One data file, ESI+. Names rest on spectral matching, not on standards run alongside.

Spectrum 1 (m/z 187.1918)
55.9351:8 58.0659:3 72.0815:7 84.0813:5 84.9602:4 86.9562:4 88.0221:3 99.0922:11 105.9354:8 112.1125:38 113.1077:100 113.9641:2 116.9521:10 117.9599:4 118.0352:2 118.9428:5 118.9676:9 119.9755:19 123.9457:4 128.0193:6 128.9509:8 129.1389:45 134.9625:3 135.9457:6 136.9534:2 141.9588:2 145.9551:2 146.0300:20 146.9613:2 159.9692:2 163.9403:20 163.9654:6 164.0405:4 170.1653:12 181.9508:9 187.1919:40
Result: Likely formula C9H22N4 ([M+H]+, ion C9H23N4+). (p = 0.97). tR 2.8 min.
Peak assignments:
- 72.0815 = C4H10N+
- 84.0813 = C5H10N+
- 99.0922 = C5H11N2+ (C4H12N2 lost)
- 112.1125 = C7H14N+ (C2H9N3 lost)
- 113.1077 = C6H13N2+ (C3H10N2 lost)
- 129.1389 = C7H17N2+ (C2H6N2 lost)
- 170.1653 = C9H20N3+ (NH3 lost)
- 187.1919 = precursor

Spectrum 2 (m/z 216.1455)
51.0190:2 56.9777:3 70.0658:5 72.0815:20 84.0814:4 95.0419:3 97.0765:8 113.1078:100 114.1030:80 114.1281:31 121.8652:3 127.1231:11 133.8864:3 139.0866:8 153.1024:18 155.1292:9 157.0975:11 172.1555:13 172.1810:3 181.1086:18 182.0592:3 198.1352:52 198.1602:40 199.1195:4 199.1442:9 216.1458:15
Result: Ion formula C8H18N5O2+; adduct and structure open. (p = 0.94). tR 3.0 min.
Peak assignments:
- 70.0658 = C4H8N+
- 72.0815 = C4H10N+
- 97.0765 = C5H9N2+
- 113.1078 = C6H13N2+
- 114.1030 = C5H12N3+
- 127.1231 = C7H15N2+ (CH3N3O2 lost)
- 139.0866 = C7H11N2O+ (CH7N3O lost)
- 155.1292 = C7H15N4+ (CH3NO2 lost)
- 157.0975 = C7H13N2O2+ (CH5N3 lost)
- 172.1555 = C7H18N5+ (CO2 lost)
- 181.1086 = C8H13N4O+ (H2O + NH3 lost)
- 198.1352 = C8H16N5O+ (H2O lost)
- 216.1458 = precursor

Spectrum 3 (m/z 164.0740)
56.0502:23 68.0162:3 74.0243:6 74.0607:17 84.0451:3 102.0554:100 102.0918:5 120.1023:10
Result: S-methylmethionine, C6H14NO2S, [M]+, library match (level 2). SMILES C(C[S+](C)C)C(N)C(=O)O. Compound class: Organic acids and derivatives > Carboxylic acids and derivatives. tR 3.0 min.
Peak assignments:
- 56.0502 = C3H6N+
- 74.0243 = C2H4NO2+ (C4H10S lost)
- 74.0607 = C3H8NO+ (C3H6OS lost)
- 84.0451 = C4H6NO+ (C2H8OS lost)
- 102.0554 = C4H8NO2+ (piece *CCC(N)C(=O)O)

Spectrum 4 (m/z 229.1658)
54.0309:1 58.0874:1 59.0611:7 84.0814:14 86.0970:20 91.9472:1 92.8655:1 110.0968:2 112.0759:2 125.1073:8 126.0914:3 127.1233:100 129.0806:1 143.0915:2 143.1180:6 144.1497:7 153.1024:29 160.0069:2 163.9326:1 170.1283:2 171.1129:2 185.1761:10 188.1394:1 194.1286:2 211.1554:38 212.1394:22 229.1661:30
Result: Likely formula C10H20N4O2 ([M+H]+, ion C10H21N4O2+). (p = 0.94). tR 3.0 min.
Structure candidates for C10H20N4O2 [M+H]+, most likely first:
- CC(N)=NCCCCC(N=C(C)N)C(=O)O (in silico) 15%
- not listed 85%
Peak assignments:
- 59.0611 = C2H7N2+
- 84.0814 = C5H10N+
- 86.0970 = C5H12N+
- 125.1073 = C7H13N2+
- 127.1233 = C7H15N2+
- 143.1180 = C7H15N2O+ (C3H6N2O lost)
- 144.1497 = C7H18N3+ (C3H3NO2 lost)
- 153.1024 = C8H13N2O+ (C2H8N2O lost)
- 185.1761 = C9H21N4+ (CO2 lost)
- 211.1554 = C10H19N4O+ (H2O lost)
- 212.1394 = C10H18N3O2+ (NH3 lost)
- 229.1661 = precursor

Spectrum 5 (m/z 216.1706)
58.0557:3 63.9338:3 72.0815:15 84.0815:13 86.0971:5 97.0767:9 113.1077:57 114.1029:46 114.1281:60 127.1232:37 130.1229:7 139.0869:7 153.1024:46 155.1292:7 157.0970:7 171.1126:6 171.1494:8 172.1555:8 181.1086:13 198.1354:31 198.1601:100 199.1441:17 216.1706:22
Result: Best ion formula, uncertain: C10H22N3O2+. (p = 0.58). tR 3.1 min.
Peak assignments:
- 72.0815 = C4H10N+
- 84.0815 = C5H10N+
- 86.0971 = C5H12N+
- 97.0767 = C5H9N2+
- 113.1077 = C6H13N2+
- 114.1029 = C5H12N3+
- 114.1281 = C7H16N+
- 127.1232 = C7H15N2+ (C3H7NO2 lost)
- 130.1229 = C7H16NO+ (C3H6N2O lost)
- 139.0869 = C7H11N2O+ (C3H11NO lost)
- 153.1024 = C8H13N2O+ (C2H9NO lost)
- 157.0970 = C7H13N2O2+ (C3H9N lost)
- 171.1126 = C8H15N2O2+ (C2H7N lost)
- 171.1494 = C9H19N2O+ (CH3NO lost)
- 198.1601 = C10H20N3O+ (H2O lost)
- 199.1441 = C10H19N2O2+ (NH3 lost)
- 216.1706 = precursor

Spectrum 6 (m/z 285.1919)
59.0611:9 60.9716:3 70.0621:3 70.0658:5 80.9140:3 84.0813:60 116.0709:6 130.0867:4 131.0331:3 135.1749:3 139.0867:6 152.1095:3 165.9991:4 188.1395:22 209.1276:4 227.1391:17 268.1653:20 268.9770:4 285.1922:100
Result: Likely formula C13H24N4O3 ([M+H]+, ion C13H25N4O3+). Class: Carboxylic acids and derivatives. (p = 0.98). tR 3.1 min.
Structure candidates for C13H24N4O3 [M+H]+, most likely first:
- CC(=N)NCCCCC(N)C(=O)N1CCCC1C(=O)O (in silico) 16%
- not listed 84%
Peak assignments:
- 59.0611 = C2H7N2+
- 70.0658 = C4H8N+
- 84.0813 = C5H10N+
- 116.0709 = C5H10NO2+
- 130.0867 = C6H12NO2+
- 139.0867 = C7H11N2O+
- 188.1395 = C8H18N3O2+ (C5H7NO lost)
- 227.1391 = C11H19N2O3+ (C2H6N2 lost)
- 268.1653 = C13H22N3O3+ (NH3 lost)
- 285.1922 = precursor

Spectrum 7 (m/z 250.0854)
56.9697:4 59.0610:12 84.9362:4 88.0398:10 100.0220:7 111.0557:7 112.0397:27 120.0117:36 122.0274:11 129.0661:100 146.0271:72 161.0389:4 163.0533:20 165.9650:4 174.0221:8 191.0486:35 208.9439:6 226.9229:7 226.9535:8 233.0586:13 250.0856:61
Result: Likely formula C8H15N3O4S ([M+H]+, ion C8H16N3O4S+). Class: Carboxylic acids and derivatives. (p = 0.95). tR 3.1 min.
Structure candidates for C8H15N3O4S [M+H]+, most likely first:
- CC(N)=NC(CSCC(N)C(=O)O)C(=O)O (in silico) 19%
- not listed 81%
Peak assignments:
- 59.0610 = C2H7N2+
- 88.0398 = C3H6NO2+
- 100.0220 = C4H6NS+
- 111.0557 = C5H7N2O+
- 112.0397 = C5H6NO2+
- 120.0117 = C3H6NO2S+
- 122.0274 = C3H8NO2S+
- 129.0661 = C5H9N2O2+
- 146.0271 = C5H8NO2S+
- 163.0533 = C5H11N2O2S+ (C3H5NO2 lost)
- 174.0221 = C6H8NO3S+ (C2H8N2O lost)
- 191.0486 = C6H11N2O3S+ (C2H5NO lost)
- 250.0856 = precursor

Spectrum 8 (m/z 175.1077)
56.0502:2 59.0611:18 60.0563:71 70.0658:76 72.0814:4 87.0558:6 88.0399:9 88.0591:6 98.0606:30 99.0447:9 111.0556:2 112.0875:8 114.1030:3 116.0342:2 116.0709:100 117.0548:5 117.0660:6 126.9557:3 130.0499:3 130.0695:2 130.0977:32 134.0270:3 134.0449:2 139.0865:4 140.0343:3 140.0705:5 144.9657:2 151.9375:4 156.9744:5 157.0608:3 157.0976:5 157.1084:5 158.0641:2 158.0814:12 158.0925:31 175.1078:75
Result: Likely formula C7H14N2O3 ([M+H]+, ion C7H15N2O3+). (p = 0.95). tR 3.1 min.
Peak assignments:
- 59.0611 = C2H7N2+
- 70.0658 = C4H8N+
- 72.0814 = C4H10N+
- 87.0558 = C3H7N2O+ (C4H8O2 lost)
- 88.0399 = C3H6NO2+ (C4H9NO lost)
- 98.0606 = C5H8NO+ (C2H7NO2 lost)
- 99.0447 = C5H7O2+ (C2H8N2O lost)
- 116.0709 = C5H10NO2+ (C2H5NO lost)
- 117.0548 = C5H9O3+ (C2H6N2 lost)
- 117.0660 = C4H9N2O2+ (C3H6O lost)
- 140.0705 = C7H10NO2+ (H2O + NH3 lost)
- 157.0976 = C7H13N2O2+ (H2O lost)
- 158.0814 = C7H12NO3+ (NH3 lost)
- 175.1078 = precursor

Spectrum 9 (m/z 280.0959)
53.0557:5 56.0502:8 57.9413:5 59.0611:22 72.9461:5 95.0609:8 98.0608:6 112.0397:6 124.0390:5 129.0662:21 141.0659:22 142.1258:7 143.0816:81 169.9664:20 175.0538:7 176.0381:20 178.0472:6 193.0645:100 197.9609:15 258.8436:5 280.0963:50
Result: Likely formula C9H17N3O5S ([M+H]+, ion C9H18N3O5S+). Class: Carboxylic acids and derivatives. (p = 0.92). tR 3.1 min.
Peak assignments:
- 56.0502 = C3H6N+
- 59.0611 = C2H7N2+
- 95.0609 = C5H7N2+
- 98.0608 = C5H8NO+
- 112.0397 = C5H6NO2+
- 124.0390 = C6H6NO2+
- 129.0662 = C5H9N2O2+
- 141.0659 = C6H9N2O2+
- 143.0816 = C6H11N2O2+
- 175.0538 = C6H11N2O2S+
- 176.0381 = C6H10NO3S+
- 178.0472 = C4H8N3O5+
- 193.0645 = C6H13N2O3S+ (C3H5NO2 lost)
- 280.0963 = precursor

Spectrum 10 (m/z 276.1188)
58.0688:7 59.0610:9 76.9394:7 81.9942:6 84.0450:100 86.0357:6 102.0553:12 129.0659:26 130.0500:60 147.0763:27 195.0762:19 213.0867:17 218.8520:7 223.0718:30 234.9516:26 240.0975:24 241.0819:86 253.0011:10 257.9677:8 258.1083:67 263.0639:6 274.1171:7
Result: Ion formula C10H18N3O6+; adduct and structure open. Class: Carboxylic acids and derivatives. (p = 1.00). tR 3.2 min.
Peak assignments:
- 59.0610 = C2H7N2+
- 84.0450 = C4H6NO+
- 102.0553 = C4H8NO2+
- 129.0659 = C5H9N2O2+
- 130.0500 = C5H8NO3+
- 147.0763 = C5H11N2O3+
- 195.0762 = C9H11N2O3+ (CH7NO3 lost)
- 213.0867 = C9H13N2O4+ (CH5NO2 lost)
- 223.0718 = C10H11N2O4+ (2 H2O + NH3 lost)
- 241.0819 = C10H13N2O5+ (H2O + NH3 lost)
- 258.1083 = C10H16N3O5+ (H2O lost)

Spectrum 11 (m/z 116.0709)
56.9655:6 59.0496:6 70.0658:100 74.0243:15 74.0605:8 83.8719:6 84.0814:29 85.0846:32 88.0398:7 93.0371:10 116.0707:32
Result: Ion formula C5H10NO2+; adduct and structure open. Class: Carboxylic acids and derivatives. Possibly formed in the source. (p = 1.00). tR 3.2 min.
Peak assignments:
- 59.0496 = C3H7O+ (C2H3NO lost)
- 70.0658 = C4H8N+ (CH2O2 lost)
- 74.0243 = C2H4NO2+ (C3H6 lost)
- 74.0605 = C3H8NO+ (C2H2O lost)
- 88.0398 = C3H6NO2+ (C2H4 lost)
- 116.0707 = precursor

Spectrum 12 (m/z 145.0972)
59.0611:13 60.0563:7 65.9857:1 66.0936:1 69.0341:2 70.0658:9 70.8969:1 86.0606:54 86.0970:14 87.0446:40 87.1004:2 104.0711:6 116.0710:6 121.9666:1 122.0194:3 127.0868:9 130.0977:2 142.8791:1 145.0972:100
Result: Likely formula C6H12N2O2 ([M+H]+, ion C6H13N2O2+). Class: Carboxylic acids and derivatives. (p = 0.96). tR 3.2 min.
Structure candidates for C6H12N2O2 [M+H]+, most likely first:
- CC(N)=NCCCC(=O)O (in silico) 12%
- not listed 88%
Peak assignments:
- 59.0611 = C2H7N2+ (C4H6O2 lost)
- 70.0658 = C4H8N+ (C2H5NO2 lost)
- 86.0606 = C4H8NO+ (C2H5NO lost)
- 86.0970 = C5H12N+ (CHNO2 lost)
- 87.0446 = C4H7O2+ (C2H6N2 lost)
- 104.0711 = C4H10NO2+ (C2H3N lost)
- 116.0710 = C5H10NO2+ (CH3N lost)
- 127.0868 = C6H11N2O+ (H2O lost)
- 145.0972 = precursor

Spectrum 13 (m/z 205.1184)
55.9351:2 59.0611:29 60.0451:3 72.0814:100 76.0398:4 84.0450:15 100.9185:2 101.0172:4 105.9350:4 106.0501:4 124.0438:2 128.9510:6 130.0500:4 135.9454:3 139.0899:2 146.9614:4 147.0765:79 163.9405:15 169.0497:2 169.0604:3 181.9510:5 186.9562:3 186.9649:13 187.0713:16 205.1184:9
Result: Likely formula C8H16N2O4 ([M+H]+, ion C8H17N2O4+). Class: Carboxylic acids and derivatives. (p = 0.99). tR 3.2 min.
Peak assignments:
- 59.0611 = C2H7N2+
- 72.0814 = C4H10N+
- 76.0398 = C2H6NO2+
- 84.0450 = C4H6NO+
- 106.0501 = C3H8NO3+ (C5H9NO lost)
- 147.0765 = C5H11N2O3+ (C3H6O lost)
- 205.1184 = precursor

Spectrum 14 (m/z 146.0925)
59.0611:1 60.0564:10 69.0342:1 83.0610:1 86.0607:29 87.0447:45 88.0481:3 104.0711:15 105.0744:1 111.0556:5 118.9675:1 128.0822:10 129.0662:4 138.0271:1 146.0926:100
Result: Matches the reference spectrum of 4-guanidinobutanoic acid. Formula C5H11N3O2, ion [M+H]+, structure N=C(N)NCCCC(=O)O. (Carboxylic acids and derivatives). tR 3.2 min.
Peak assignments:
- 69.0342 = C4H5O+ (CH7N3O lost)
- 83.0610 = C4H7N2+ (CH5NO2 lost)
- 86.0607 = C4H8NO+ (CH4N2O lost)
- 87.0447 = C4H7O2+ (piece *CCCC(=O)O)
- 104.0711 = C4H10NO2+ (CH2N2 lost)
- 111.0556 = C5H7N2O+ (H2O + NH3 lost)
- 128.0822 = C5H10N3O+ (H2O lost)
- 129.0662 = C5H9N2O2+ (NH3 lost)
- 146.0926 = precursor

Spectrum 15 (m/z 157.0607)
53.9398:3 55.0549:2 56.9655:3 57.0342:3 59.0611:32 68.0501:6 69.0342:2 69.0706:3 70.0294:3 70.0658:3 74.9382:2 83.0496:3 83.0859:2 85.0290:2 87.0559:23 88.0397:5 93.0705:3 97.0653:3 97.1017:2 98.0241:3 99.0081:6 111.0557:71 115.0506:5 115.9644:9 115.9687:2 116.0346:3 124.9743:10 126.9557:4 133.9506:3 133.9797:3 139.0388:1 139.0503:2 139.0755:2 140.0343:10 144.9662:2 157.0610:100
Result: Ion formula C6H9N2O3+; adduct and structure open. (p = 0.99). tR 3.2 min.
Peak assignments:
- 59.0611 = C2H7N2+ (C4H2O3 lost)
- 68.0501 = C4H6N+ (C2H3NO3 lost)
- 70.0294 = C3H4NO+ (C3H5NO2 lost)
- 70.0658 = C4H8N+ (C2HNO3 lost)
- 83.0496 = C5H7O+ (CH2N2O2 lost)
- 87.0559 = C3H7N2O+ (C3H2O2 lost)
- 88.0397 = C3H6NO2+ (C3H3NO lost)
- 99.0081 = C4H3O3+ (C2H6N2 lost)
- 111.0557 = C5H7N2O+ (CH2O2 lost)
- 115.0506 = C4H7N2O2+ (C2H2O lost)
- 140.0343 = C6H6NO3+ (NH3 lost)
- 157.0610 = precursor

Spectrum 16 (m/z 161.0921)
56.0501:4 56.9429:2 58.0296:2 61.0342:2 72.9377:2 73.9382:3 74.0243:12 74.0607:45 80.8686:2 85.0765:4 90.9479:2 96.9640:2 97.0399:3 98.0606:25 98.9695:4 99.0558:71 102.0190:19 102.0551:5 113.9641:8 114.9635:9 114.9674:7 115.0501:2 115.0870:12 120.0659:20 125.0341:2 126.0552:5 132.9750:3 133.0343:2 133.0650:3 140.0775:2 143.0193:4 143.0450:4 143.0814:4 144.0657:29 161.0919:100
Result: Likely formula C6H12N2O3 ([M+H]+, ion C6H13N2O3+). Class: Carboxylic acids and derivatives. (p = 0.85). tR 3.2 min.
Peak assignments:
- 56.0501 = C3H6N+
- 74.0243 = C2H4NO2+ (C4H9NO lost)
- 74.0607 = C3H8NO+ (C3H5NO2 lost)
- 85.0765 = C4H9N2+ (C2H4O3 lost)
- 98.0606 = C5H8NO+ (CH5NO2 lost)
- 99.0558 = C4H7N2O+ (C2H6O2 lost)
- 102.0190 = C3H4NO3+ (C3H9N lost)
- 102.0551 = C4H8NO2+ (C2H5NO lost)
- 115.0870 = C5H11N2O+ (CH2O2 lost)
- 120.0659 = C4H10NO3+ (C2H3N lost)
- 126.0552 = C6H8NO2+ (H2O + NH3 lost)
- 143.0814 = C6H11N2O2+ (H2O lost)
- 144.0657 = C6H10NO3+ (NH3 lost)
- 161.0919 = precursor

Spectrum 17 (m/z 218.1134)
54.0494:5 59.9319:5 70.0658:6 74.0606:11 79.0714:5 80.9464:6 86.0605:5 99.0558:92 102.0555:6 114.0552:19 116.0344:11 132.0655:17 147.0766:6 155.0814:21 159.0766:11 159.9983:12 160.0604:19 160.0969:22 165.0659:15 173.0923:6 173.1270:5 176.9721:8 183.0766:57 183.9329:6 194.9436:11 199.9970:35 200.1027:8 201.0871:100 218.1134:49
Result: Likely formula C8H15N3O4 ([M+H]+, ion C8H16N3O4+). (p = 0.82). tR 3.2 min.
Peak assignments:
- 70.0658 = C4H8N+
- 74.0606 = C3H8NO+
- 86.0605 = C4H8NO+
- 99.0558 = C4H7N2O+
- 102.0555 = C4H8NO2+
- 114.0552 = C5H8NO2+
- 116.0344 = C4H6NO3+
- 132.0655 = C5H10NO3+ (C3H6N2O lost)
- 147.0766 = C5H11N2O3+ (C3H5NO lost)
- 155.0814 = C7H11N2O2+ (CH5NO2 lost)
- 159.0766 = C6H11N2O3+ (C2H5NO lost)
- 160.0604 = C6H10NO4+ (C2H6N2 lost)
- 160.0969 = C7H14NO3+ (CH2N2O lost)
- 165.0659 = C8H9N2O2+ (2 H2O + NH3 lost)
- 173.0923 = C7H13N2O3+ (CH3NO lost)
- 183.0766 = C8H11N2O3+ (H2O + NH3 lost)
- 200.1027 = C8H14N3O3+ (H2O lost)
- 201.0871 = C8H13N2O4+ (NH3 lost)
- 218.1134 = precursor

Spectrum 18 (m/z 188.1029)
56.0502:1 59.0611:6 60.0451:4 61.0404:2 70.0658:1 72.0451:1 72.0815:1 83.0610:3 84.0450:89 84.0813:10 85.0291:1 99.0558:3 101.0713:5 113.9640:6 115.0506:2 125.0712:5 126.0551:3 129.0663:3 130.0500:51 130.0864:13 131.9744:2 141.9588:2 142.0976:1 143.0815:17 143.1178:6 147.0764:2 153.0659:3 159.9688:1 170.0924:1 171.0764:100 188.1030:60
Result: Ion formula C7H14N3O3+; adduct and structure open. Class: Carboxylic acids and derivatives. (p = 1.00). tR 3.2 min.
Peak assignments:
- 59.0611 = C2H7N2+
- 60.0451 = C2H6NO+
- 84.0450 = C4H6NO+
- 84.0813 = C5H10N+
- 101.0713 = C4H9N2O+ (C3H5NO2 lost)
- 125.0712 = C6H9N2O+ (CH5NO2 lost)
- 130.0500 = C5H8NO3+ (C2H6N2 lost)
- 130.0864 = C6H12NO2+ (CH2N2O lost)
- 143.0815 = C6H11N2O2+ (CH3NO lost)
- 171.0764 = C7H11N2O3+ (NH3 lost)
- 188.1030 = precursor

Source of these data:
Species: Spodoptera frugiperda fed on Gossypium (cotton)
Instrument: Q Exactive
Preparation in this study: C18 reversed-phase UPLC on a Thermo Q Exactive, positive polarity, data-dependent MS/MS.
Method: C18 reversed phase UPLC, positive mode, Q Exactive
Material: larval midgut content
Dataset: Massive Cotton pos gutcontent faeces
